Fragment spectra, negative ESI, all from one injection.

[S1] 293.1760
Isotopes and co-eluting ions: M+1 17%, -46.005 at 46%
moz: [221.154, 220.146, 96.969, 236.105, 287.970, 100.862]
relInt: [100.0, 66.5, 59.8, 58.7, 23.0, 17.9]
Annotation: Ion formula C17H25O4-; adduct and structure open. tR 10.5 min. Collision energy 35.
Peak formulas, by exact mass: 236.105: C13H16O4-• | 221.154: C14H21O2- | 220.146: C14H20O2-•

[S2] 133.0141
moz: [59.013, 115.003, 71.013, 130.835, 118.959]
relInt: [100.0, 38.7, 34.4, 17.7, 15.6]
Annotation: Ion formula C4H5O5-; adduct and structure open. tR 10.5 min. Collision energy 35.
Peak formulas, by exact mass: 115.003: C4H3O4- | 71.013: C3H3O2- | 59.013: C2H3O2-

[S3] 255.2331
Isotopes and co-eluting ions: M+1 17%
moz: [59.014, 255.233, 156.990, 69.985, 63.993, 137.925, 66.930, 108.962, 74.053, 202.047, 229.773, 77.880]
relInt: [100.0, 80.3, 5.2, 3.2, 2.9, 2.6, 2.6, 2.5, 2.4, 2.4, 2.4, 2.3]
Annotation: Ion formula C16H31O2-; adduct and structure open. tR 10.5 min. Collision energy 35.
Possible structures for C16H32O2 [M-H]- (probability): 0.13 Tetradecyl acetate, CCCCCCCCCCCCCCOC(C)=O | 0.03 tetradecan-2-yl acetate, CCCCCCCCCCCCC(C)OC(C)=O | 0.03 tetradecan-5-yl acetate, CCCCCCCCCC(CCCC)OC(C)=O | 0.81 something else
Peak formulas, by exact mass: 255.233: C16H31O2- (precursor) | 59.014: C2H3O2-

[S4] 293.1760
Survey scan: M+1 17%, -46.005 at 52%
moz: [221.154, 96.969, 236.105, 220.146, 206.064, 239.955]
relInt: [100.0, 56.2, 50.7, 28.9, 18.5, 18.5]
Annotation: Ion formula C17H25O4-; adduct and structure open. tR 10.6 min. Collision energy 35.
Peak formulas, by exact mass: 236.105: C13H16O4-• | 221.154: C14H21O2- | 220.146: C14H20O2-•

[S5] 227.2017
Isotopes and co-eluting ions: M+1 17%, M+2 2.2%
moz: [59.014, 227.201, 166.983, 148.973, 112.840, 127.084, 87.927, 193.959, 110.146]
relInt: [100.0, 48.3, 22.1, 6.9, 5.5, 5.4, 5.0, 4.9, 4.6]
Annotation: Likely formula C14H28O2 ([M-H]-, ion C14H27O2-). Class: Fatty Acyls. tR 10.6 min. Collision energy 35.
Possible structures for C14H28O2 [M-H]- (probability): 0.11 Dodecyl acetate, CCCCCCCCCCCCOC(C)=O | 0.10 Myristic acid, CCCCCCCCCCCCCC(=O)O | 0.79 something else
Peak formulas, by exact mass: 227.201: C14H27O2- (precursor) | 59.014: C2H3O2-

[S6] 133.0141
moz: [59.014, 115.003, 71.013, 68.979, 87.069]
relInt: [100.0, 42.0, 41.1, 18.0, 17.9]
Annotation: Ion formula C4H5O5-; adduct and structure open. tR 10.6 min. Collision energy 35.
Peak formulas, by exact mass: 115.003: C4H3O4- | 71.013: C3H3O2- | 59.014: C2H3O2-

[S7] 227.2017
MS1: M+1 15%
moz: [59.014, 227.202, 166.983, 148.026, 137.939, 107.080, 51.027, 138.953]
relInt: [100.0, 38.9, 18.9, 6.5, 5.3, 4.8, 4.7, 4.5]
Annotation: Likely formula C14H28O2 ([M-H]-, ion C14H27O2-). Class: Fatty Acyls. tR 10.7 min. Collision energy 35.
Possible structures for C14H28O2 [M-H]- (probability): 0.11 Dodecyl acetate, CCCCCCCCCCCCOC(C)=O | 0.10 Myristic acid, CCCCCCCCCCCCCC(=O)O | 0.79 something else
Peak formulas, by exact mass: 227.202: C14H27O2- (precursor) | 59.014: C2H3O2-

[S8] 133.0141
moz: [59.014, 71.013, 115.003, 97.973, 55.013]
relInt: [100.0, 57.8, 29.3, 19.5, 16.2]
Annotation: Ion formula C4H5O5-; adduct and structure open. tR 10.7 min. Collision energy 35.
Peak formulas, by exact mass: 115.003: C4H3O4- | 71.013: C3H3O2- | 59.014: C2H3O2-

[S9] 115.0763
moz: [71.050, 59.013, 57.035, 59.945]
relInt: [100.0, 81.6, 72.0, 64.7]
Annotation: Ion formula C6H11O2-; adduct and structure open. tR 10.7 min. Collision energy 35.
Peak formulas, by exact mass: 71.050: C4H7O- | 59.013: C2H3O2- | 57.035: C3H5O-

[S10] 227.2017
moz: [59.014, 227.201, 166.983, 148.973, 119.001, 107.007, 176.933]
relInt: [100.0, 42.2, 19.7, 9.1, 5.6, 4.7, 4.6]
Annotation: Likely formula C14H28O2 ([M-H]-, ion C14H27O2-). Class: Fatty Acyls. tR 10.8 min. Collision energy 35.
Possible structures for C14H28O2 [M-H]- (probability): 0.11 Dodecyl acetate, CCCCCCCCCCCCOC(C)=O | 0.10 Myristic acid, CCCCCCCCCCCCCC(=O)O | 0.79 something else
Peak formulas, by exact mass: 227.201: C14H27O2- (precursor) | 59.014: C2H3O2-

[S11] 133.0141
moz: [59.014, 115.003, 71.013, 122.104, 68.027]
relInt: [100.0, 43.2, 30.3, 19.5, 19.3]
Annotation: Ion formula C4H5O5-; adduct and structure open. tR 10.8 min. Collision energy 35.
Peak formulas, by exact mass: 115.003: C4H3O4- | 71.013: C3H3O2- | 59.014: C2H3O2-

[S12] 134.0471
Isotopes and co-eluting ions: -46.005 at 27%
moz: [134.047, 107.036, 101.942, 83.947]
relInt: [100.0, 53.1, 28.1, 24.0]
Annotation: Ion formula C5H4N5-; adduct and structure open. tR 10.8 min. Collision energy 35.
Peak formulas, by exact mass: 134.047: C5H4N5- (precursor) | 107.036: C4H3N4-

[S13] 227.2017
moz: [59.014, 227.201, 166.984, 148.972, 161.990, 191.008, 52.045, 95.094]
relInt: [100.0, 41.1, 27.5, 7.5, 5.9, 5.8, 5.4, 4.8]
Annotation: Likely formula C14H28O2 ([M-H]-, ion C14H27O2-). Class: Fatty Acyls. tR 10.8 min. Collision energy 35.
Possible structures for C14H28O2 [M-H]- (probability): 0.11 Dodecyl acetate, CCCCCCCCCCCCOC(C)=O | 0.10 Myristic acid, CCCCCCCCCCCCCC(=O)O | 0.79 something else
Peak formulas, by exact mass: 227.201: C14H27O2- (precursor) | 59.014: C2H3O2-

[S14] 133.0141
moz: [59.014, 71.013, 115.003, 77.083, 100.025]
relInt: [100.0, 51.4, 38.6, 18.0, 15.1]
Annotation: Ion formula C4H5O5-; adduct and structure open. tR 10.8 min. Collision energy 35.
Peak formulas, by exact mass: 115.003: C4H3O4- | 71.013: C3H3O2- | 59.014: C2H3O2-

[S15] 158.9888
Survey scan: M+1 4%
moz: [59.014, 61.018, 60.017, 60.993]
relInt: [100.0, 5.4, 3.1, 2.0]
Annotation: No confident match or formula. tR 10.9 min. Collision energy 35.

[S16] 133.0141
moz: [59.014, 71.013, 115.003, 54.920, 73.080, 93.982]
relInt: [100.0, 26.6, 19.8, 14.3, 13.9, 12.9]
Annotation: Ion formula C4H5O5-; adduct and structure open. tR 10.9 min. Collision energy 35.
Peak formulas, by exact mass: 115.003: C4H3O4- | 71.013: C3H3O2- | 59.014: C2H3O2-

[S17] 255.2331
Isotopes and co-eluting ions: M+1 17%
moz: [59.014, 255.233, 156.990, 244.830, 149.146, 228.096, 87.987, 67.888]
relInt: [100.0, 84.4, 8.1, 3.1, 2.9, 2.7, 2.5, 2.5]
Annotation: Ion formula C16H31O2-; adduct and structure open. tR 11.0 min. Collision energy 35.
Possible structures for C16H32O2 [M-H]- (probability): 0.14 Tetradecyl acetate, CCCCCCCCCCCCCCOC(C)=O | 0.04 tetradecan-2-yl acetate, CCCCCCCCCCCCC(C)OC(C)=O | 0.03 tetradecan-5-yl acetate, CCCCCCCCCC(CCCC)OC(C)=O | 0.79 something else
Peak formulas, by exact mass: 255.233: C16H31O2- (precursor) | 59.014: C2H3O2-

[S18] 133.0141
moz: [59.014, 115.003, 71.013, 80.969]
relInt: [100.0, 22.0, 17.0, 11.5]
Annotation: Ion formula C4H5O5-; adduct and structure open. tR 11.0 min. Collision energy 35.
Peak formulas, by exact mass: 115.003: C4H3O4- | 71.013: C3H3O2- | 59.014: C2H3O2-

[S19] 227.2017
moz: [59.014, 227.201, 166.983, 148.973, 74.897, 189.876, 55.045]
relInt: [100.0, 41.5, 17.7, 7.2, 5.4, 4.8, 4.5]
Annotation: Likely formula C14H28O2 ([M-H]-, ion C14H27O2-). Class: Fatty Acyls. tR 11.1 min. Collision energy 35.
Possible structures for C14H28O2 [M-H]- (probability): 0.11 Dodecyl acetate, CCCCCCCCCCCCOC(C)=O | 0.10 Myristic acid, CCCCCCCCCCCCCC(=O)O | 0.79 something else
Peak formulas, by exact mass: 227.201: C14H27O2- (precursor) | 59.014: C2H3O2-

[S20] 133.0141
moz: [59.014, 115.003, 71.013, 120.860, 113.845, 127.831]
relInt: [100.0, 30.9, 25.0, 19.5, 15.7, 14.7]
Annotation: Ion formula C4H5O5-; adduct and structure open. tR 11.1 min. Collision energy 35.
Peak formulas, by exact mass: 115.003: C4H3O4- | 71.013: C3H3O2- | 59.014: C2H3O2-

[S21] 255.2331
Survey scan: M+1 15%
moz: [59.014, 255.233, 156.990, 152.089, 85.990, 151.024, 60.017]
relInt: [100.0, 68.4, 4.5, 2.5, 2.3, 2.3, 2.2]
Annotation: Likely formula C16H32O2 ([M-H]-, ion C16H31O2-). Class: Fatty Acyls. tR 11.1 min. Collision energy 35.
Possible structures for C16H32O2 [M-H]- (probability): 0.30 Palmitic acid, CCCCCCCCCCCCCCCC(=O)O | 0.07 Tetradecyl acetate, CCCCCCCCCCCCCCOC(C)=O | 0.63 something else
Peak formulas, by exact mass: 255.233: C16H31O2- (precursor) | 59.014: C2H3O2-

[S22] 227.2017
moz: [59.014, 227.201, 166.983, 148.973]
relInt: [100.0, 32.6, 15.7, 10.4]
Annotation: Likely formula C14H28O2 ([M-H]-, ion C14H27O2-). Class: Fatty Acyls. tR 11.2 min. Collision energy 35.
Possible structures for C14H28O2 [M-H]- (probability): 0.11 Dodecyl acetate, CCCCCCCCCCCCOC(C)=O | 0.10 Myristic acid, CCCCCCCCCCCCCC(=O)O | 0.79 something else
Peak formulas, by exact mass: 227.201: C14H27O2- (precursor) | 59.014: C2H3O2-

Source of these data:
Species: Vibrio cholerae
Mass spectrometer: Thermo Fusion Orbitrap
Study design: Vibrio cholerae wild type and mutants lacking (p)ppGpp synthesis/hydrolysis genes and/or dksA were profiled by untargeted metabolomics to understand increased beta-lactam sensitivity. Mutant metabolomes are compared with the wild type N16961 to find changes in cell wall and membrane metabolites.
Method: hilic neg
Material: bacterial cells
Strain: N16961 background
Sample: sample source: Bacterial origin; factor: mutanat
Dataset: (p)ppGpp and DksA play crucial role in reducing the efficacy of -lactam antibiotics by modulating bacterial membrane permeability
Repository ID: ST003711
